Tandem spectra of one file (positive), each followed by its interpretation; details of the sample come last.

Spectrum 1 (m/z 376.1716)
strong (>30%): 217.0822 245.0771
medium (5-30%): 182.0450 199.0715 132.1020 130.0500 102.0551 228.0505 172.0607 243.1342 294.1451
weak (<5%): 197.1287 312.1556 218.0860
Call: Likely formula C15H25N3O8 ([M+H]+, ion C15H26N3O8+). Observed at 1.3 min.
Peak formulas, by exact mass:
- 102.0551: C4H8NO2+
- 130.0500: C5H8NO3+
- 132.1020: C6H14NO2+
- 172.0607: C7H10NO4+
- 182.0450: C8H8NO4+
- 197.1287: C10H17N2O2+
- 199.0715: C8H11N2O4+
- 217.0822: C8H13N2O5+
- 228.0505: C9H10NO6+
- 243.1342: C11H19N2O4+
- 245.0771: C9H13N2O6+
- 294.1451: C14H20N3O4+
- 312.1556: C14H22N3O5+

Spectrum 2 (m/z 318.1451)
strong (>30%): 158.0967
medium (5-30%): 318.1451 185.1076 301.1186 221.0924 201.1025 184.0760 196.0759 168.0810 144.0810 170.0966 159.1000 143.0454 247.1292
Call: Likely formula C16H19N3O4 ([M+H]+, ion C16H20N3O4+). Class: Harmala alkaloids. Observed at 1.3 min.
Peak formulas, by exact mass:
- 143.0454: C5H7N2O3+
- 144.0810: C10H10N+
- 158.0967: C11H12N+
- 168.0810: C12H10N+
- 170.0966: C12H12N+
- 184.0760: C12H10NO+
- 185.1076: C12H13N2+
- 196.0759: C13H10NO+
- 201.1025: C12H13N2O+
- 221.0924: C11H13N2O3+
- 301.1186: C16H17N2O4+
- 318.1451: C16H20N3O4+ (precursor)
Candidates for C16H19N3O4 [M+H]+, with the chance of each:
- 14% CC1NC(C(=O)NC(CO)C(=O)O)Cc2c1[nH]c1ccccc21 (in silico)
- 86% other

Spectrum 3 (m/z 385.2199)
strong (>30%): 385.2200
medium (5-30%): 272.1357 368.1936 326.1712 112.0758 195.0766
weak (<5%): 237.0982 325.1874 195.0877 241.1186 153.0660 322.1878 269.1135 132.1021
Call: C16H29N6O5+ fits the precursor and fragments; [M+H]+ of C16H28N6O5. Structure not assigned. Observed at 1.3 min.
Peak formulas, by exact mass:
- 112.0758: C6H10NO+
- 132.1021: C6H14NO2+
- 153.0660: C7H9N2O2+
- 195.0766: C9H11N2O3+
- 195.0877: C8H11N4O2+
- 237.0982: C10H13N4O3+
- 241.1186: C11H17N2O4+
- 269.1135: C12H17N2O5+
- 272.1357: C10H18N5O4+
- 322.1878: C15H24N5O3+
- 325.1874: C15H25N4O4+
- 326.1712: C15H24N3O5+
- 368.1936: C16H26N5O5+
- 385.2200: C16H29N6O5+ (precursor)

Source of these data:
Species: Chryseobacterium sp. YR221
Mass spectrometer: Q Exactive
Study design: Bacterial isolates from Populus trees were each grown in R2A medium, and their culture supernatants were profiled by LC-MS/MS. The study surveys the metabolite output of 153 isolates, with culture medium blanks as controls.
Medium: R2A
Strain: Chryseobacterium sp. YR221
Material: culture supernatant
Extract: methanol-water (1:1)
Method: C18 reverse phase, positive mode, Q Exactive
Data set: Populus trees 153 microbial isolates
